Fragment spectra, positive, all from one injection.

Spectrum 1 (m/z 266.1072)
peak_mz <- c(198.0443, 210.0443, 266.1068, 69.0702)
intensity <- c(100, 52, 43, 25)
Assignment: Likely formula C11H15N5OS ([M+H]+, ion C11H16N5OS+). Class: Imidazopyrimidines. Eluted at 269 s.
Peak formulas, by exact mass: m/z 266.1068 C11H16N5OS+ precursor; m/z 210.0443 C7H8N5OS+; m/z 198.0443 C6H8N5OS+; m/z 69.0702 C5H9+
Candidates for C11H15N5OS [M+H]+, with the chance of each: CSc1nc(NCC=C(C)C)c2[nH]c(=O)[nH]c2n1 (in silico): 14%; other: 86%

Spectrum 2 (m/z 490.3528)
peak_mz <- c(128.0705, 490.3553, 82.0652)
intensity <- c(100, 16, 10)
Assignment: Tentative composition C29H48NO5+. Eluted at 266 s.
Peak formulas, by exact mass: m/z 490.3553 C29H48NO5+ precursor; m/z 128.0705 C6H10NO2+; m/z 82.0652 C5H8N+

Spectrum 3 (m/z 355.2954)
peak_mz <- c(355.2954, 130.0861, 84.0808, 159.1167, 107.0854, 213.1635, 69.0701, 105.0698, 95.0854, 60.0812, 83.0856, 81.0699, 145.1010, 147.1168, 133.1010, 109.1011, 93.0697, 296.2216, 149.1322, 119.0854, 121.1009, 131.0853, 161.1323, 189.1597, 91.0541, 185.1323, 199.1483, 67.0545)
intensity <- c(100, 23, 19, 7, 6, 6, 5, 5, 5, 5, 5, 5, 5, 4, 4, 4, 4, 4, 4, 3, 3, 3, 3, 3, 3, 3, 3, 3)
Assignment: Tentative composition C20H39N2O3+. Eluted at 260 s.
Peak formulas, by exact mass: m/z 355.2954 C20H39N2O3+ precursor; m/z 296.2216 C17H30NO3+; m/z 189.1597 C9H21N2O2+; m/z 185.1323 C14H17+; m/z 161.1323 C12H17+; m/z 159.1167 C12H15+; m/z 149.1322 C11H17+; m/z 147.1168 C11H15+; m/z 145.1010 C11H13+; m/z 133.1010 C10H13+; m/z 131.0853 C10H11+; m/z 130.0861 C6H12NO2+; m/z 121.1009 C9H13+; m/z 119.0854 C9H11+; m/z 109.1011 C8H13+; m/z 107.0854 C8H11+; m/z 105.0698 C8H9+; m/z 95.0854 C7H11+; m/z 93.0697 C7H9+; m/z 91.0541 C7H7+; m/z 84.0808 C5H10N+; m/z 83.0856 C6H11+; m/z 81.0699 C6H9+; m/z 69.0701 C5H9+; m/z 67.0545 C5H7+; m/z 60.0812 C3H10N+

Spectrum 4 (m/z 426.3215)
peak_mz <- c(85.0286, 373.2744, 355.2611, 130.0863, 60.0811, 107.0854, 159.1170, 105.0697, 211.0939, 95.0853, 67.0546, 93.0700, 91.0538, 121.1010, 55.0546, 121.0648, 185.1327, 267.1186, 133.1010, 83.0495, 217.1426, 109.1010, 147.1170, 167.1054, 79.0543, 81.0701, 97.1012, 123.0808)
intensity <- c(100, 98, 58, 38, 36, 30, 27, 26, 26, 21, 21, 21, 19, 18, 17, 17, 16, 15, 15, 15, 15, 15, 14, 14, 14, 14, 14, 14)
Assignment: Lipid: CAR 17:2;O (C24H43NO5, [M+H]+). Only the carbons, unsaturation and extra oxygens of the chain are known. Eluted at 266 s.
Peak formulas, by exact mass: m/z 373.2744 C24H37O3+; m/z 217.1426 C11H21O4+; m/z 185.1327 C14H17+; m/z 159.1170 C12H15+; m/z 147.1170 C11H15+; m/z 133.1010 C10H13+; m/z 130.0863 C6H12NO2+; m/z 123.0808 C8H11O+; m/z 121.1010 C9H13+; m/z 121.0648 C8H9O+; m/z 109.1010 C8H13+; m/z 107.0854 C8H11+; m/z 105.0697 C8H9+; m/z 97.1012 C7H13+; m/z 95.0853 C7H11+; m/z 93.0700 C7H9+; m/z 91.0538 C7H7+; m/z 85.0286 C4H5O2+; m/z 83.0495 C5H7O+; m/z 81.0701 C6H9+; m/z 79.0543 C6H7+; m/z 67.0546 C5H7+; m/z 60.0811 C3H10N+; m/z 55.0546 C4H7+

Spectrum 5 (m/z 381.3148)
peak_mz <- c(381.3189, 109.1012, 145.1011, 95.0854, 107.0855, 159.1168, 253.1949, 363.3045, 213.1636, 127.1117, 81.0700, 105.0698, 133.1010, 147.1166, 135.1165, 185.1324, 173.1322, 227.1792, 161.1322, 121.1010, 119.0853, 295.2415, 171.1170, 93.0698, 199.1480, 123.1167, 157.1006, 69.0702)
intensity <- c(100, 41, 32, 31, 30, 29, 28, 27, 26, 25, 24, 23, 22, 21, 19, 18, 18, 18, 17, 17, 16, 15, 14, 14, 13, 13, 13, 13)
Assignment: Level 3: related to the [M+H-H2O]+ ion of 24-oxocholesterol (LMST01010133), CC(C)C(=O)CCC(C)C1CCC2C3CC=C4CC(O)CCC4(C)C3CCC12C, with -H2 (-2.0157 Da). (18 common, 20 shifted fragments) That gives C27H41O+. Eluted at 267 s.
Peak formulas, by exact mass: m/z 381.3189 C27H41O+ precursor; m/z 363.3045 C27H39+; m/z 295.2415 C22H31+; m/z 253.1949 C19H25+; m/z 227.1792 C17H23+; m/z 213.1636 C16H21+; m/z 199.1480 C15H19+; m/z 185.1324 C14H17+; m/z 173.1322 C13H17+; m/z 171.1170 C13H15+; m/z 161.1322 C12H17+; m/z 159.1168 C12H15+; m/z 157.1006 C12H13+; m/z 147.1166 C11H15+; m/z 145.1011 C11H13+; m/z 135.1165 C10H15+; m/z 133.1010 C10H13+; m/z 127.1117 C8H15O+; m/z 123.1167 C9H15+; m/z 121.1010 C9H13+; m/z 119.0853 C9H11+; m/z 109.1012 C8H13+; m/z 107.0855 C8H11+; m/z 105.0698 C8H9+; m/z 95.0854 C7H11+; m/z 93.0698 C7H9+; m/z 81.0700 C6H9+; m/z 69.0702 C5H9+

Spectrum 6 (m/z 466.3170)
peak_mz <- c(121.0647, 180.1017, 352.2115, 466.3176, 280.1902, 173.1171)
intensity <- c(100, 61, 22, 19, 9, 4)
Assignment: Tentative composition C26H44NO6+. Eluted at 265 s.
Peak formulas, by exact mass: m/z 466.3176 C26H44NO6+ precursor; m/z 352.2115 C19H30NO5+; m/z 280.1902 C16H26NO3+; m/z 180.1017 C10H14NO2+; m/z 173.1171 C9H17O3+; m/z 121.0647 C8H9O+

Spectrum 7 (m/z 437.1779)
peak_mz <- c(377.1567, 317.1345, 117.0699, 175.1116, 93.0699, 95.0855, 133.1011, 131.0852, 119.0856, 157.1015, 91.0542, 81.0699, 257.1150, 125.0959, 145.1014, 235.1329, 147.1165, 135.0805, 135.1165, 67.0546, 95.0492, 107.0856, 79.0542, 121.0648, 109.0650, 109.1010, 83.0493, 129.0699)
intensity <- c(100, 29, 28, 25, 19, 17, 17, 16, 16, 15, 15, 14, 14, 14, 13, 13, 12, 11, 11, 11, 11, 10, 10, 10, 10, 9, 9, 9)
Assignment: Likely formula C20H30O9 ([M+Na]+, ion C20H30NaO9+). Eluted at 269 s.
Peak formulas, by exact mass: m/z 377.1567 C18H26NaO7+; m/z 257.1150 C14H18NaO3+; m/z 235.1329 C14H19O3+; m/z 175.1116 C12H15O+; m/z 157.1015 C12H13+; m/z 147.1165 C11H15+; m/z 145.1014 C11H13+; m/z 135.1165 C10H15+; m/z 135.0805 C9H11O+; m/z 133.1011 C10H13+; m/z 131.0852 C10H11+; m/z 129.0699 C10H9+; m/z 125.0959 C8H13O+; m/z 121.0648 C8H9O+; m/z 119.0856 C9H11+; m/z 117.0699 C9H9+; m/z 109.1010 C8H13+; m/z 109.0650 C7H9O+; m/z 107.0856 C8H11+; m/z 95.0855 C7H11+; m/z 95.0492 C6H7O+; m/z 93.0699 C7H9+; m/z 91.0542 C7H7+; m/z 83.0493 C5H7O+; m/z 81.0699 C6H9+; m/z 79.0542 C6H7+; m/z 67.0546 C5H7+

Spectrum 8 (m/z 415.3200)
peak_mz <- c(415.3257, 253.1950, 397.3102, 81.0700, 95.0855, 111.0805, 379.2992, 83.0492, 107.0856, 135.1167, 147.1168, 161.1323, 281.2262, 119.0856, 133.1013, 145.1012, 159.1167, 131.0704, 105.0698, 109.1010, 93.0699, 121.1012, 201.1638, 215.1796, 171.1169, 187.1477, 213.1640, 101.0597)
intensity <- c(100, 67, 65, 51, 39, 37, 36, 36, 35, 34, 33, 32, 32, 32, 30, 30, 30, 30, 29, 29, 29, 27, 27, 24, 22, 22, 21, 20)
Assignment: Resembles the [M+H-H2O]+ spectrum of 24-oxocholesterol (LMST01010133) (CC(C)C(=O)CCC(C)C1CCC2C3CC=C4CC(O)CCC4(C)C3CCC12C, m/z 383.3308); the precursor differs by +O2. 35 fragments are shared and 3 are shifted. Ion formula C27H43O3+. Reads as two more oxygens. The link is tentative. Eluted at 269 s.
Peak formulas, by exact mass: m/z 397.3102 C27H41O2+; m/z 253.1950 C19H25+; m/z 215.1796 C16H23+; m/z 213.1640 C16H21+; m/z 201.1638 C15H21+; m/z 187.1477 C14H19+; m/z 171.1169 C13H15+; m/z 161.1323 C12H17+; m/z 159.1167 C12H15+; m/z 147.1168 C11H15+; m/z 145.1012 C11H13+; m/z 135.1167 C10H15+; m/z 133.1013 C10H13+; m/z 121.1012 C9H13+; m/z 119.0856 C9H11+; m/z 109.1010 C8H13+; m/z 107.0856 C8H11+; m/z 105.0698 C8H9+; m/z 101.0597 C5H9O2+; m/z 95.0855 C7H11+; m/z 93.0699 C7H9+; m/z 81.0700 C6H9+

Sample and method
Source given for the study: environmental samples
MS platform: Q Exactive
Preparation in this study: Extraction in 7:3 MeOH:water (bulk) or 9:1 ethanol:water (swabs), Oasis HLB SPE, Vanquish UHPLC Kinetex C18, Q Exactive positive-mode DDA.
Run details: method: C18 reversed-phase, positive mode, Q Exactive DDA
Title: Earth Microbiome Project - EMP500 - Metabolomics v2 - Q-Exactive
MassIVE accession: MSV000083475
